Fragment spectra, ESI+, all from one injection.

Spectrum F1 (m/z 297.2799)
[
57.071: 91 "C4H9+"
69.071: 91 "C5H9+"
81.071: 71 "C6H9+"
83.086: 77 "C6H11+"
95.086: 75 "C7H11+"
97.102: 73 "C7H13+"
109.102: 58 "C8H13+"
121.102: 85 "C9H13+"
135.117: 100 "C10H15+"
247.243: 82 "C18H31+ loss of CH6O2"
]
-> The ion is C19H37O2+. Class: Fatty Acyls. (p = 1.00). Observed at 11.1 min.

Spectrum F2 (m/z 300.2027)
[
89.060: 100 "C4H9O2+ from *CCOCCO"
133.086: 65 "C6H13O3+ from *CCOCCOCCO"
177.113: 16
283.175: 17
]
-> [M+NH4]+ of C12H26O7: Hexaethylene glycol, OCCOCCOCCOCCOCCOCCO. Class: Organooxygen compounds. (p = 0.94). Observed at 11.1 min.
Candidates for C12H26O7 [M+NH4]+, with the chance of each: Hexaethylene glycol, OCCOCCOCCOCCOCCOCCO 0.94 | other 0.06

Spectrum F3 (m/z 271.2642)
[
55.055: 10 "C4H7+"
57.071: 47 "C4H9+"
69.071: 22 "C5H9+"
71.086: 28 "C5H11+"
83.086: 17 "C6H11+"
85.102: 17 "C6H13+"
97.102: 13 "C7H13+"
103.076: 39 "C5H11O2+"
117.091: 23 "C6H13O2+"
271.263: 100 "precursor"
]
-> Likely formula C17H34O2 ([M+H]+, ion C17H35O2+). Class: Fatty Acyls. (p = 0.99). Observed at 11.1 min.
Candidates for C17H34O2 [M+H]+, with the chance of each: Methyl hexadecanoate, CCCCCCCCCCCCCCCC(=O)OC 0.38 | other 0.62

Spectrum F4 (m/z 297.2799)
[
69.071: 72 "C5H9+"
81.071: 51 "C6H9+"
83.086: 71 "C6H11+"
95.086: 80 "C7H11+"
97.102: 89 "C7H13+"
111.118: 57 "C8H15+"
121.102: 63 "C9H13+"
135.117: 100 "C10H15+"
149.133: 60 "C11H17+"
247.243: 72 "C18H31+ loss of CH6O2"
]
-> The ion is C19H37O2+. Class: Fatty Acyls. (p = 1.00). Observed at 11.1 min.

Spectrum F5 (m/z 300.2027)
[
89.060: 100 "C4H9O2+ from *CCOCCO"
107.070: 4
133.086: 64 "C6H13O3+ from *CCOCCOCCO"
177.113: 15
255.112: 3
283.175: 16
]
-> [M+NH4]+ of C12H26O7: Hexaethylene glycol, OCCOCCOCCOCCOCCOCCO. Class: Organooxygen compounds. (p = 0.94). Observed at 11.1 min.
Candidates for C12H26O7 [M+NH4]+, with the chance of each: Hexaethylene glycol, OCCOCCOCCOCCOCCOCCO 0.94 | other 0.06

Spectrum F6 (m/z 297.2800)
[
57.071: 73 "C4H9+"
69.071: 72 "C5H9+"
81.071: 60 "C6H9+"
83.086: 100 "C6H11+"
95.086: 55 "C7H11+"
97.102: 71 "C7H13+"
121.102: 66 "C9H13+"
135.117: 96 "C10H15+"
149.133: 63 "C11H17+"
247.242: 70
]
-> The ion is C19H37O2+. Class: Fatty Acyls. (p = 1.00). Observed at 11.1 min.

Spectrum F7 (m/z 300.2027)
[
88.115: 3
89.060: 100 "C4H9O2+ from *CCOCCO"
133.086: 56 "C6H13O3+ from *CCOCCOCCO"
177.112: 5
283.176: 13
]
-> [M+NH4]+ of C12H26O7: Hexaethylene glycol, OCCOCCOCCOCCOCCOCCO. Class: Organooxygen compounds. (p = 0.92). Observed at 11.2 min.
Candidates for C12H26O7 [M+NH4]+, with the chance of each: Hexaethylene glycol, OCCOCCOCCOCCOCCOCCO 0.92 | other 0.08

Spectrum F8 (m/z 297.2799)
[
57.071: 71 "C4H9+"
69.071: 95 "C5H9+"
81.071: 67 "C6H9+"
83.086: 81 "C6H11+"
95.087: 59 "C7H11+"
97.102: 100 "C7H13+"
121.102: 78 "C9H13+"
135.117: 84 "C10H15+"
149.133: 61 "C11H17+"
247.242: 86
]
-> The ion is C19H37O2+. Class: Fatty Acyls. (p = 1.00). Observed at 11.2 min.

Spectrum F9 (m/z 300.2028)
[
89.060: 100 "C4H9O2+ from *CCOCCO"
133.086: 57 "C6H13O3+ from *CCOCCOCCO"
177.112: 5
283.176: 19
]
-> [M+NH4]+ of C12H26O7: Hexaethylene glycol, OCCOCCOCCOCCOCCOCCO. Class: Organooxygen compounds. (p = 0.93). Observed at 11.2 min.
Candidates for C12H26O7 [M+NH4]+, with the chance of each: Hexaethylene glycol, OCCOCCOCCOCCOCCOCCO 0.93 | other 0.07

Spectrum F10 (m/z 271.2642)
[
55.055: 11 "C4H7+"
57.071: 49 "C4H9+"
69.071: 21 "C5H9+"
71.086: 29 "C5H11+"
83.086: 20 "C6H11+"
85.102: 17 "C6H13+"
97.102: 14 "C7H13+"
103.076: 37 "C5H11O2+"
117.091: 20 "C6H13O2+"
271.263: 100 "precursor"
]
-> Likely formula C17H34O2 ([M+H]+, ion C17H35O2+). Class: Fatty Acyls. (p = 0.99). Observed at 11.2 min.
Candidates for C17H34O2 [M+H]+, with the chance of each: Methyl hexadecanoate, CCCCCCCCCCCCCCCC(=O)OC 0.38 | other 0.62

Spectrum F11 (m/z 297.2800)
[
57.071: 67 "C4H9+"
69.071: 83 "C5H9+"
81.071: 67 "C6H9+"
83.086: 93 "C6H11+"
95.086: 97 "C7H11+"
97.102: 100 "C7H13+"
121.101: 80 "C9H13+"
135.117: 97 "C10H15+"
149.133: 67 "C11H17+"
247.242: 98
]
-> The ion is C19H37O2+. Class: Fatty Acyls. (p = 1.00). Observed at 11.2 min.

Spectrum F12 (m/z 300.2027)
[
60.078: 3
89.060: 100 "C4H9O2+ from *CCOCCO"
118.969: 4
129.975: 3
133.086: 63 "C6H13O3+ from *CCOCCOCCO"
177.112: 17
206.019: 4
255.112: 6
283.176: 17 "C12H27O7+ loss of NH3"
284.287: 4
]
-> [M+NH4]+ of C12H26O7: Hexaethylene glycol, OCCOCCOCCOCCOCCOCCO. Class: Organooxygen compounds. (p = 0.92). Observed at 11.2 min.
Candidates for C12H26O7 [M+NH4]+, with the chance of each: Hexaethylene glycol, OCCOCCOCCOCCOCCOCCO 0.92 | other 0.08

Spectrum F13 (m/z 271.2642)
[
55.055: 12 "C4H7+"
57.071: 49 "C4H9+"
69.071: 19 "C5H9+"
71.086: 32 "C5H11+"
83.086: 17 "C6H11+"
85.102: 17 "C6H13+"
97.102: 12 "C7H13+"
103.076: 41 "C5H11O2+"
117.091: 19 "C6H13O2+"
271.263: 100 "precursor"
]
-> Likely formula C17H34O2 ([M+H]+, ion C17H35O2+). Class: Fatty Acyls. (p = 0.99). Observed at 11.2 min.
Candidates for C17H34O2 [M+H]+, with the chance of each: Methyl hexadecanoate, CCCCCCCCCCCCCCCC(=O)OC 0.38 | other 0.62

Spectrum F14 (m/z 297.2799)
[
57.071: 67 "C4H9+"
69.071: 93 "C5H9+"
81.071: 68 "C6H9+"
83.086: 65 "C6H11+"
95.086: 79 "C7H11+"
97.102: 100 "C7H13+"
121.102: 61 "C9H13+"
135.117: 82 "C10H15+"
247.242: 87
283.030: 56
]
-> The ion is C19H37O2+. Class: Fatty Acyls. (p = 1.00). Observed at 11.2 min.

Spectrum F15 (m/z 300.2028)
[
69.885: 3
89.060: 100 "C4H9O2+ from *CCOCCO"
123.906: 4
133.086: 62 "C6H13O3+ from *CCOCCOCCO"
177.113: 14
216.276: 3
255.115: 5
283.177: 14 "C12H27O7+ loss of NH3"
]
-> [M+NH4]+ of C12H26O7: Hexaethylene glycol, OCCOCCOCCOCCOCCOCCO. Class: Organooxygen compounds. (p = 0.93). Observed at 11.2 min.
Candidates for C12H26O7 [M+NH4]+, with the chance of each: Hexaethylene glycol, OCCOCCOCCOCCOCCOCCO 0.93 | other 0.07

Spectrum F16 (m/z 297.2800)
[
57.071: 63 "C4H9+"
69.071: 84 "C5H9+"
81.071: 63 "C6H9+"
83.086: 100 "C6H11+"
95.087: 73 "C7H11+"
97.102: 95 "C7H13+"
121.102: 76 "C9H13+"
135.117: 96 "C10H15+"
149.133: 65 "C11H17+"
247.242: 77
]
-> The ion is C19H37O2+. Class: Fatty Acyls. (p = 1.00). Observed at 11.3 min.

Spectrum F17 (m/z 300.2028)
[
89.060: 100 "C4H9O2+ from *CCOCCO"
100.886: 4
102.944: 4
110.024: 4
133.086: 60 "C6H13O3+ from *CCOCCOCCO"
177.112: 8
195.124: 4
208.905: 4
258.959: 4
283.175: 19
]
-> [M+NH4]+ of C12H26O7: Hexaethylene glycol, OCCOCCOCCOCCOCCOCCO. Class: Organooxygen compounds. (p = 0.93). Observed at 11.3 min.
Candidates for C12H26O7 [M+NH4]+, with the chance of each: Hexaethylene glycol, OCCOCCOCCOCCOCCOCCO 0.93 | other 0.07

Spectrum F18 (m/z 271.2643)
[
55.055: 11 "C4H7+"
57.071: 53 "C4H9+"
69.071: 22 "C5H9+"
71.086: 32 "C5H11+"
83.086: 21 "C6H11+"
85.102: 16 "C6H13+"
97.102: 14 "C7H13+"
103.076: 41 "C5H11O2+"
117.091: 24 "C6H13O2+"
271.263: 100 "precursor"
]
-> Likely formula C17H34O2 ([M+H]+, ion C17H35O2+). Class: Fatty Acyls. (p = 0.99). Observed at 11.3 min.
Candidates for C17H34O2 [M+H]+, with the chance of each: Methyl hexadecanoate, CCCCCCCCCCCCCCCC(=O)OC 0.38 | other 0.62

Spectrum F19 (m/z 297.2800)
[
57.071: 77 "C4H9+"
69.071: 89 "C5H9+"
71.087: 70 "C5H11+"
81.071: 58 "C6H9+"
83.086: 82 "C6H11+"
95.087: 74 "C7H11+"
97.102: 100 "C7H13+"
121.102: 75 "C9H13+"
135.117: 99 "C10H15+"
247.242: 81
]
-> The ion is C19H37O2+. Class: Fatty Acyls. (p = 1.00). Observed at 11.3 min.

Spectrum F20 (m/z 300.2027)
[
87.057: 4
89.060: 100 "C4H9O2+ from *CCOCCO"
133.086: 60 "C6H13O3+ from *CCOCCOCCO"
177.113: 6
283.176: 16 "C12H27O7+ loss of NH3"
]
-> [M+NH4]+ of C12H26O7: Hexaethylene glycol, OCCOCCOCCOCCOCCOCCO. Class: Organooxygen compounds. (p = 0.94). Observed at 11.3 min.
Candidates for C12H26O7 [M+NH4]+, with the chance of each: Hexaethylene glycol, OCCOCCOCCOCCOCCOCCO 0.94 | other 0.06

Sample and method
Sample origin: Streptomyces coelicolor
Mass spectrometer: Diones UltiMate 3000
Preparation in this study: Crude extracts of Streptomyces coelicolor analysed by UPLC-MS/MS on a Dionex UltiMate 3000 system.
Study: Streptomyces data August 2019
